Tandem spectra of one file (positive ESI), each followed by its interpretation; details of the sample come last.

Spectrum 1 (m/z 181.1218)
121.1012 1000
159.0490 161
150.0437 138
122.1043 94
119.0856 93 (C9H11+ (C2H6O2 lost))
136.0463 91
120.0887 90
181.1218 85 (precursor)
164.0707 71
163.1118 62 (C11H15O+ (H2O lost))
136.0756 56
93.0699 54 (C7H9+ (C4H8O2 lost))
129.0384 54
135.1166 46 (C10H15+ (CH2O2 lost))
Assignment: The ion is C11H17O2+. (p = 0.99). Retention time: 2.2 min.

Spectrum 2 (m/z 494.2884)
184.0735 1000 (C5H15NO4P+)
206.0815 248 (C11H12NO3+)
86.0966 185 (C5H12N+)
104.1070 155 (C5H14NO+)
162.0915 96 (C10H12NO+)
84.0811 75 (C5H10N+)
70.0655 72 (C4H8N+)
116.0707 62 (C5H10NO2+)
124.9998 56 (C2H6O4P+)
180.1025 45 (C10H14NO2+)
81.0702 44 (C6H9+)
185.0770 44
131.0859 42 (C10H11+)
120.0808 42 (C8H10N+)
Assignment: The ion is C23H45NO8P+. (p = 0.99). Retention time: 3.0 min.

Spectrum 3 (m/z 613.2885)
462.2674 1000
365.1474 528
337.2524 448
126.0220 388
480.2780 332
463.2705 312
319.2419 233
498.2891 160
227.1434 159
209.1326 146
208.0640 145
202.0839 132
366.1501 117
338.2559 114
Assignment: No annotation. Retention time: 3.3 min.

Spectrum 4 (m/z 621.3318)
373.1752 1000 (C20H25N2O5+)
464.2180 666 (C26H30N3O5+)
589.3020 471 (C33H41N4O6+ (CH4O lost))
465.2237 434 (C28H33O6+)
348.2078 235 (C22H26N3O+)
374.1786 227
466.2319 197 (C26H32N3O5+)
590.3088 187
86.0966 183 (C5H12N+)
180.1021 181 (C10H14NO2+)
406.2142 164 (C24H28N3O3+)
346.1927 157 (C22H24N3O+)
299.1375 134
70.0656 133 (C4H8N+)
Assignment: C34H45N4O7+; most likely C34H44N4O7 as [M+H]+. No structure assigned. (p = 0.92). Retention time: 3.4 min.
Candidates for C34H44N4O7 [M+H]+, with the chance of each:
- CCC1=C(C)C(Cc2[nH]c(C=C3N=C(C=C4NC(=O)C(C)C4C(C)OC)C(C)=C3CCC(=O)O)c(CCC(=O)O)c2C)NC1=O (in silico) (0.11)
- not listed (0.89)

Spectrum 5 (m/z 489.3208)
161.1325 1000 (C12H17+)
173.1324 680 (C13H17+)
159.1169 667 (C12H15+)
145.1012 442 (C11H13+)
119.0855 406 (C9H11+)
133.1011 398
187.1482 374 (C14H19+)
95.0855 361 (C7H11+)
171.1169 313 (C13H15+)
147.1168 303 (C11H15+)
107.0855 296 (C8H11+)
131.0856 280 (C10H11+)
157.1011 279 (C12H13+)
185.1325 267 (C14H17+)
Assignment: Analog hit: 11-Anhydro-16-oxoalisol A | CC(CC(O)C(O)C(C)(C)O)C1=C2C=CC3C4(C)CCC(=O)C(C)(C)C4CCC3(C)C2(C)CC1=O | [M+H]+ | delta +1.9793 | +O -CH2. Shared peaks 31, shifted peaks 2. Formula C29H44O6, [M+H]+. The scaffold is a hypothesis. Retention time: 3.5 min.

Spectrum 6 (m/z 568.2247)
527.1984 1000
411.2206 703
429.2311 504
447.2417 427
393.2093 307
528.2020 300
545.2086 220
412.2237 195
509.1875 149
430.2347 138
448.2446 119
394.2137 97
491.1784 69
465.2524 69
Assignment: Unknown. Retention time: 3.7 min.

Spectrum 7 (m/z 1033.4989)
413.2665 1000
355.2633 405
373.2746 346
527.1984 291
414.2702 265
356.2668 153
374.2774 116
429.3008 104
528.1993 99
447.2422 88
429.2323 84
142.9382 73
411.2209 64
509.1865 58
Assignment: Unknown. Retention time: 3.7 min.

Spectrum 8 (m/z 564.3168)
413.3052 1000 (C24H45O3S+)
431.3154 491
414.3084 334
432.3191 161
159.1169 91 (C12H15+)
213.1638 80 (C16H21+)
395.2942 79
227.1793 78 (C17H23+)
95.0855 69 (C7H11+)
145.1011 63 (C11H13+)
241.1951 63 (C18H25+)
81.0701 51 (C6H9+)
107.0853 47 (C8H11+)
255.2107 46 (C19H27+)
Assignment: C27H50NO9S+; most likely C27H46O9S as [M+NH4]+. No structure assigned. Likely class: Steroids and steroid derivatives. (p = 0.98). Retention time: 3.8 min.

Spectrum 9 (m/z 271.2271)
69.0702 1000 (C5H9+)
97.1012 928 (C7H13+)
95.0855 855 (C7H11+)
83.0857 792 (C6H11+)
81.0700 720 (C6H9+)
135.1168 589 (C10H15+)
217.1950 585 (C16H25+ (3 H2O lost))
121.1011 578
55.0547 437 (C4H7+)
109.1013 428 (C8H13+)
67.0546 426 (C5H7+)
111.1168 406
133.1011 377
161.1325 374
Assignment: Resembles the [M+H]+ spectrum of Nephrosteranic acid (CCCCCCCCCCCC1OC(=O)C(C)C1C(=O)O, m/z 299.2217); the precursor differs by -CO. (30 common, 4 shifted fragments) Ion C16H31O3+, neutral C16H30O3. The formula is firmer than the structure. Retention time: 3.9 min.

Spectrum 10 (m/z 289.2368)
93.0700 1000 (C7H9+)
81.0701 547 (C6H9+)
95.0856 500 (C7H11+)
69.0702 442 (C5H9+)
121.1012 424
97.1013 411 (C7H13+)
83.0857 380 (C6H11+)
217.1952 372
135.1169 349 (C10H15+)
109.1011 285 (C8H13+)
235.2054 285 (C16H27O+ (3 H2O lost))
219.1747 283
107.0855 252 (C8H11+)
133.1010 241
Assignment: Level 3: related to FA 18:1;O2, with -C2H2 (-26.0157 Da). 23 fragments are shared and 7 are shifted. So [M+H]+ of C16H32O4. The formula is firmer than the structure. Retention time: 3.9 min.

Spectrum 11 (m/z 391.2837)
149.0234 1000
357.2791 958
355.2632 367 (C24H35O2+ (2 H2O lost))
81.0702 246 (C6H9+)
135.1168 216 (C10H15+)
95.0855 206 (C7H11+)
71.0858 197
107.0855 186 (C8H11+)
149.1329 183 (C11H17+)
161.1326 178 (C12H17+)
109.1011 176 (C8H13+)
121.1014 175
159.1171 174 (C12H15+)
147.1171 172 (C11H15+)
Assignment: Level 3: related to the [M+H-H2O]+ ion of ChenoDeoxyCholic acid, CC(CCC(=O)O)C1CCC2C3C(O)CC4CC(O)CCC4(C)C3CCC12C, with +O (+15.9949 Da). (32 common, 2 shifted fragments) That gives C24H39O4+. Treat the relationship as a lead only. Retention time: 4.2 min.

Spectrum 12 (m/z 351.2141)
351.2142 1000 (precursor)
195.0994 117 (C9H16NaO3+)
81.0698 78 (C6H9+)
109.1010 60 (C8H13+)
95.0854 57 (C7H11+)
67.0545 55 (C5H7+)
107.0854 43 (C8H11+)
249.1115 40 (C12H18NaO4+)
121.1009 39
69.0701 39 (C5H9+)
93.0697 38 (C7H9+)
99.0803 38 (C6H11O+)
71.0859 37 (C5H11+)
133.1011 37
Assignment: C18H32NaO5+; most likely C18H32O5 as [M+Na]+. No structure assigned. (p = 0.93). Retention time: 4.5 min.

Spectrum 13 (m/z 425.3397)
95.0855 1000 (C7H11+)
189.1636 886 (C14H21+)
121.1011 840
177.1638 795 (C13H21+)
133.1011 700
107.0855 698 (C8H11+)
149.1325 685 (C11H17+)
109.1011 674 (C8H13+)
159.1169 662 (C12H15+)
161.1324 598 (C12H17+)
175.1481 576 (C13H19+)
425.3415 573 (precursor)
147.1168 569 (C11H15+)
119.0855 544 (C9H11+)
Assignment: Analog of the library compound (CC(=CCCC(C)C1CCC2(C)C3=CCC4C(C)(C)C(=O)CCC4(C)C3CCC12C)C(=O)O); mass difference -30.0106, -CH2O. (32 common, 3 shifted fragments) Formula C29H44O2, [M+H]+. Treat the relationship as a lead only. Retention time: 4.9 min.

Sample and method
Sample origin: Mus musculus
Acquired on: Q Exactive
Study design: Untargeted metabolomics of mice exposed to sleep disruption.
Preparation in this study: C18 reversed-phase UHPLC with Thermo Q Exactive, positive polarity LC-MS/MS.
Treatment: sleep disruption (group not specified)
Method: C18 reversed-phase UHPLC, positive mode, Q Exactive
Strain: C57BL/6N
Study: ONR MouseStudy
Tags: Sleep disruption
Accession: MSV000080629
